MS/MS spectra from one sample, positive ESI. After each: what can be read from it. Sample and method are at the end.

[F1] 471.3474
425.3425 | 1000 = C29H45O2+ (loss of CH2O2)
187.1457 | 661
471.3419 | 487 = C30H47O4+ precursor
223.1692 | 446 = C14H23O2+
247.1691 | 415 = C16H23O2+
201.1628 | 394 = C15H21+
261.1877 | 316
407.3312 | 300 = C29H43O+ (loss of CH2O2 + H2O)
453.3356 | 282 = C30H45O3+ (loss of H2O)
237.1848 | 249 = C15H25O2+
211.1462 | 230 = C16H19+
217.1957 | 230 = C16H25+
269.2286 | 224
195.1389 | 194 = C12H19O2+
203.1752 | 191
251.2000 | 188 = C16H27O2+
427.3654 | 179
181.1245 | 161
147.1167 | 159 = C11H15+
235.1731 | 152
123.1155 | 146 = C9H15+
249.1813 | 142
185.1313 | 141 = C14H17+
213.1690 | 137
271.2336 | 126
173.1364 | 125
177.1603 | 125
153.0935 | 118
Annotation?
Ion formula C30H47O4+; adduct and structure open. Confidence 0.99. RT 6.6 min.
Structure candidates for C30H46O4 [M+H]+, most likely first: 6% C=C(C)C1CCC2(C)C(CC=C3C4C(C)C(C)CCC4(C(=O)O)CCC32C)C1(C)CCC(=O)O; 5% C=C(C)C1CCC2(C(=O)O)CCC3(C)C(CCC4C(C)(CCC(=O)O)C(C(=C)C)CCC43C)C12; 3% C=C(C)C1CCC2=C(CCC3(C)C4CC(C)(C(=O)O)CCC4(C)CCC23C)C1(C)CCC(=O)O; 3% Koetjapic acid, C=C(C)C1CCC2(C)C(CC=C3C4CC(C)(C(=O)O)CCC4(C)CCC32C)C1(C)CCC(=O)O; 3% Gypsogenin, CC1(C)CCC2(C(=O)O)CCC3(C)C(=CCC4C5(C)CCC(O)C(C)(C=O)C5CCC43C)C2C1; 80% not listed

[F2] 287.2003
205.1223 | 1000 = C13H17O2+ (loss of C6H10)
191.1064 | 991 = C12H15O2+ (loss of C7H12)
287.1989 | 633 = C19H27O2+ precursor
217.1222 | 623 = C14H17O2+ (loss of C5H10)
175.0744 | 130 = C11H11O2+ (loss of C8H16)
245.1577 | 128
231.1408 | 105
157.0621 | 104
203.1065 | 100 = C13H15O2+ (loss of C6H12)
149.0566 | 98
189.0912 | 86 = C12H13O2+ (loss of C7H14)
171.0779 | 75
216.1101 | 70
179.1124 | 59
192.1060 | 50
202.0990 | 38
244.1470 | 35
Identity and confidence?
Ion formula C19H27O2+; adduct and structure open. Confidence 1.00. RT 6.7 min.

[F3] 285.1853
285.1852 | 1000 = C19H25O2+ precursor
191.1048 | 148 = C12H15O2+ (loss of C7H10)
243.1394 | 138 = C16H19O2+ (loss of C3H6)
229.1212 | 119 = C15H17O2+ (loss of C4H8)
215.1045 | 63
201.0901 | 42 = C13H13O2+ (loss of C6H12)
242.1295 | 34
217.1201 | 30
225.1247 | 26
205.1206 | 25 = C13H17O2+ (loss of C6H8)
183.0774 | 21
200.0789 | 21
187.0738 | 18 = C12H11O2+ (loss of C7H14)
173.0555 | 17
169.0636 | 15 = C12H9O+ (loss of C7H16O)
179.1073 | 14 = C11H15O2+ (loss of C8H10)
241.1199 | 13
203.1082 | 13
149.0569 | 12
197.0997 | 12
213.0890 | 12 = C14H13O2+ (loss of C5H12)
240.1114 | 12
216.1333 | 10
165.0887 | 9
123.0370 | 8
185.0894 | 7
227.1069 | 6 = C15H15O2+ (loss of C4H10)
214.0972 | 6
Which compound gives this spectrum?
Ion formula C19H25O2+; adduct and structure open. Confidence 1.00. RT 6.8 min.
Structure candidates for C19H24O2 [M+H]+, most likely first: 8% CC(C)C1=CC2=C(C(=O)C1=O)C1(C)CCCC(C)(C)C1=C2; 4% CC(C)c1cc2c3c4c(oc3c1O)CCC(C)(C)C4CC2; 88% not listed

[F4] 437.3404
437.3400 | 1000 = C30H45O2+ precursor
191.1805 | 174 = C14H23+
201.1635 | 143 = C15H21+
247.1678 | 120 = C16H23O2+ (loss of C14H22)
95.0848 | 102 = C7H11+
187.1455 | 91
391.3360 | 89 = C29H43+ (loss of CH2O2)
203.1784 | 84 = C15H23+
137.1316 | 67 = C10H17+
147.1170 | 64 = C11H15+
245.1562 | 63
199.1626 | 63
149.1260 | 51
159.1163 | 50 = C12H15+
259.1702 | 48 = C17H23O2+ (loss of C13H22)
233.1568 | 46
247.1924 | 43
121.1065 | 43
205.1913 | 43
131.0853 | 42 = C10H11+
161.1300 | 42
189.1660 | 41
217.1958 | 39 = C16H25+
109.1005 | 39 = C8H13+
239.1806 | 36 = C18H23+ (loss of C12H22O2)
231.1289 | 35
127.0719 | 34
419.3325 | 31 = C30H43O+ (loss of H2O)
Which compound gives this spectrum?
Ion formula C30H45O2+; adduct and structure open. Confidence 1.00. RT 6.8 min.

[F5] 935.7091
479.3494 | 1000
480.3499 | 222
481.3467 | 166
385.9372 | 65
484.8992 | 60
497.4290 | 60 = C32H58NaO2+
497.3581 | 54
479.7299 | 45
Annotation?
Ion formula C60H96NaO6+; adduct and structure open. Confidence 0.94. RT 7.1 min.

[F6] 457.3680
411.3611 | 1000 = C29H47O+ (loss of CH2O2)
439.3521 | 313
457.3695 | 280 = C30H49O3+ precursor
203.1785 | 149 = C15H23+
191.1794 | 110 = C14H23+
163.1488 | 81 = C12H19+
189.1614 | 64
177.1605 | 51
109.1007 | 47 = C8H13+
123.1176 | 46 = C9H15+
179.1451 | 45
233.1935 | 44
412.3623 | 44
93.0684 | 43
297.2670 | 42
241.1943 | 39
175.1470 | 39
149.1324 | 39
207.1706 | 37
205.1931 | 35
249.1785 | 34
135.1167 | 34
217.1945 | 33
315.2607 | 33
231.2076 | 31
What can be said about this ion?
Ion C30H49O3+, likely [M+H]+ of C30H48O3; structure open. Confidence 0.95. RT 7.1 min.
Structure candidates for C30H48O3 [M+H]+, most likely first: 26% Oleanolic acid, CC1(C)CCC2(C(=O)O)CCC3(C)C(=CCC4C5(C)CCC(O)C(C)(C)C5CCC43C)C2C1; 12% Ursolic acid, CC1CCC2(C(=O)O)CCC3(C)C(=CCC4C5(C)CCC(O)C(C)(C)C5CCC43C)C2C1C; 10% Betulinic Acid, C=C(C)C1CCC2(C(=O)O)CCC3(C)C(CCC4C5(C)CCC(O)C(C)(C)C5CCC43C)C12; 7% 28-oxoallobetulin, CC1(C)CCC23CCC4(C)C(CCC5C6(C)CCC(O)C(C)(C)C6CCC54C)C2C1OC3=O; 5% CC1C(=O)CCC2C1(C)CCC1C2(C)CCC2(C)C3CC(C)(C)CCC3(C(=O)O)CCC12C; 40% not listed

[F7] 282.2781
282.2785 | 1000 = C18H36NO+ precursor
265.2534 | 199 = C18H33O+ (loss of NH3)
240.2641 | 152
183.1139 | 35
Identity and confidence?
Ion formula C18H36NO+; adduct and structure open. Confidence 0.96. RT 7.2 min.

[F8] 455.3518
455.3530 | 1000 = C30H47O3+ precursor
437.3411 | 964 = C30H45O2+ (loss of H2O)
177.1633 | 648 = C13H21+
409.3476 | 562 = C29H45O+ (loss of CH2O2)
201.1612 | 337
203.1793 | 326 = C15H23+
95.0866 | 290 = C7H11+
121.1022 | 225 = C9H13+
149.1304 | 215
259.1677 | 195 = C17H23O2+ (loss of C13H24O)
187.1458 | 170
135.1159 | 162 = C10H15+
213.1639 | 162
327.2215 | 152
137.1315 | 149 = C10H17+
109.0981 | 145
215.1781 | 134 = C16H23+
161.1358 | 132
255.2141 | 111
133.1003 | 110 = C10H13+
241.2015 | 108
381.2730 | 93
123.1140 | 90
287.1925 | 84
175.1517 | 79
391.3263 | 79
189.1646 | 78 = C14H21+
269.2196 | 77
Identity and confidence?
Tentative: Betulonic acid (C30H46O3, [M+H]+), C=C(C)C1CCC2(C(=O)O)CCC3(C)C(CCC4C5(C)CCC(=O)C(C)(C)C5CCC43C)C12, or a close isomer. RT 7.3 min.

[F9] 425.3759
425.3770 | 1000 = C30H49O+ precursor
191.1779 | 720 = C14H23+
217.1932 | 314 = C16H25+
287.2398 | 246
135.1160 | 197 = C10H15+
203.1771 | 179
95.0859 | 161 = C7H11+
287.2517 | 159
137.1304 | 122
407.3604 | 116
109.1015 | 107 = C8H13+
111.1141 | 106
215.1771 | 106
149.1319 | 104 = C11H17+
189.1646 | 100 = C14H21+
161.1316 | 92 = C12H17+
175.1472 | 83 = C13H19+
269.2178 | 80
273.2183 | 78
107.0835 | 76
121.1029 | 73
227.1706 | 70
229.1921 | 67
179.1720 | 65
397.3804 | 65 = C29H49+ (loss of CO)
255.2105 | 63 = C19H27+ (loss of C11H22O)
147.1149 | 62
152.9885 | 62
What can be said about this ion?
Ion formula C30H49O+; adduct and structure open. Class: Prenol lipids. Confidence 0.99. RT 7.4 min.
Structure candidates for C30H50O2 [M+H-H2O]+, most likely first: 30% Betulin, C=C(C)C1CCC2(CO)CCC3(C)C(CCC4C5(C)CCC(O)C(C)(C)C5CCC43C)C12; 4% CC1=CCC2(CO)CCC3(C)C(CCC4C5(C)CCC(O)C(C)(C)C5CCC43C)C2C1C; 3% Faradiol, CC1=CCC2(C)C(O)CC3(C)C(CCC4C5(C)CCC(O)C(C)(C)C5CCC43C)C2C1C; 63% not listed

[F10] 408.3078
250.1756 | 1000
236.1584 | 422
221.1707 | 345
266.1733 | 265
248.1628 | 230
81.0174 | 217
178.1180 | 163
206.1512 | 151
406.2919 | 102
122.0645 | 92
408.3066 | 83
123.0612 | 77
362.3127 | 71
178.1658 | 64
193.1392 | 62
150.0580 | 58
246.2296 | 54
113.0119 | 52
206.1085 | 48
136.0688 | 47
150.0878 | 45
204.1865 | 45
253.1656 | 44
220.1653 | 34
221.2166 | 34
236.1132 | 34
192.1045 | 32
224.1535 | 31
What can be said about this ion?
No annotation. RT 7.5 min.

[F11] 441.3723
441.3685 | 1000 = C30H49O2+ precursor
191.1806 | 953 = C14H23+
325.2885 | 384 = C24H37+ (loss of C6H12O2)
121.0983 | 338
133.1028 | 244
105.0701 | 237 = C8H9+
95.0846 | 236 = C7H11+
201.1621 | 231 = C15H21+
159.1159 | 214 = C12H15+
215.1784 | 211 = C16H23+
109.1006 | 176 = C8H13+
119.0836 | 165
203.1802 | 162 = C15H23+
147.1149 | 161
217.1898 | 159
173.1304 | 146
131.0891 | 141
161.1294 | 135
135.1166 | 129 = C10H15+
199.1462 | 121 = C15H19+
165.1273 | 118 = C11H17O+
171.1201 | 113
170.8446 | 109
183.1490 | 101
407.3799 | 98
337.3041 | 96
91.0552 | 93 = C7H7+
149.1334 | 93 = C11H17+
Best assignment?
Ion formula C30H49O2+; adduct and structure open. Confidence 0.99. RT 7.7 min.

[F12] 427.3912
427.3924 | 1000 = C30H51O+ precursor
409.3798 | 430 = C30H49+ (loss of H2O)
109.1019 | 277 = C8H13+
163.1471 | 264 = C12H19+
207.1743 | 208 = C14H23O+
191.1791 | 208 = C14H23+
205.1904 | 129
123.1166 | 124 = C9H15+
219.2052 | 117
203.1817 | 89
135.1142 | 88
161.1321 | 81 = C12H17+
177.1623 | 78 = C13H21+
149.1325 | 75 = C11H17+
189.1680 | 75
179.1422 | 63 = C12H19O+
215.1853 | 62
137.1298 | 53
255.2106 | 49 = C19H27+ (loss of C11H24O)
233.1810 | 46
121.0987 | 41
93.0738 | 41
84.0674 | 36
201.1581 | 36
119.0910 | 35
175.1478 | 35 = C13H19+
283.2421 | 34 = C21H31+ (loss of C9H20O)
139.1114 | 33 = C9H15O+
Which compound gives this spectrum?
Ion formula C30H51O+; adduct and structure open. Confidence 1.00. RT 7.8 min.
Structure candidates for C30H50O [M+H]+, most likely first: 10% cycloartenol, CC(C)=CCCC(C)C1CCC2(C)C3CCC4C(C)(C)C(O)CCC45CC35CCC12C; 90% not listed

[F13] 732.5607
570.5090 | 1000 = C34H68NO5+ (loss of C6H10O5)
552.4921 | 874
534.4879 | 233 = C34H64NO3+ (loss of C6H14O7)
612.4265 | 228
672.4476 | 228
250.2446 | 175
267.0922 | 175
504.4907 | 92
516.4561 | 92
567.6318 | 53
571.6221 | 53
Which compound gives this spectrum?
Ion C40H78NO10+, likely [M+H]+ of C40H77NO10; structure open. Confidence 0.93. RT 8.2 min.

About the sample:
Source: Rosmarinus officinalis
MS platform: Maxis II qTOF
Run details: material: leaf; setting: plant zone 4; method: Maxis II qTOF
Study: Rosmarinus officinalis - Rosemary plant - 3D molecular cartography
